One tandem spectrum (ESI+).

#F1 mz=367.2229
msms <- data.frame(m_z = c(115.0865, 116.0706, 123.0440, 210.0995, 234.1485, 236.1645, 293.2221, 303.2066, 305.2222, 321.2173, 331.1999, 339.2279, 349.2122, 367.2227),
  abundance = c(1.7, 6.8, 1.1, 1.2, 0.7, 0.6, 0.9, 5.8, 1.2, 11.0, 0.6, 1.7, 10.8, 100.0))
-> The ion is C19H31N2O5+. Likely class: Carboxylic acids and derivatives. Eluted at 5.4 min.
Assigned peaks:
- m/z 115.0865 C5H11N2O+
- m/z 116.0706 C5H10NO2+
- m/z 123.0440 C7H7O2+
- m/z 210.0995 C10H14N2O3+•
- m/z 234.1485 C14H20NO2+ loss of C5H11NO3
- m/z 236.1645 C14H22NO2+ loss of C5H9NO3
- m/z 293.2221 C17H29N2O2+ loss of C2H2O3
- m/z 303.2066 C18H27N2O2+ loss of CH2O2 + H2O
- m/z 305.2222 C18H29N2O2+ loss of CH2O3
- m/z 321.2173 C18H29N2O3+ loss of CH2O2
- m/z 339.2279 C18H31N2O4+ loss of CO
- m/z 349.2122 C19H29N2O4+ loss of H2O
- m/z 367.2227 C19H31N2O5+ (precursor)

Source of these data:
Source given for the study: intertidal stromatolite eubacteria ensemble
Instrument: Q Exactive
Sample: site: S7; extract: methanol (100%); setting: stromatolite barrage pool; method: C18 reverse phase, positive ESI, Q Exactive; material: pool water (dissolved organic matter)
Study: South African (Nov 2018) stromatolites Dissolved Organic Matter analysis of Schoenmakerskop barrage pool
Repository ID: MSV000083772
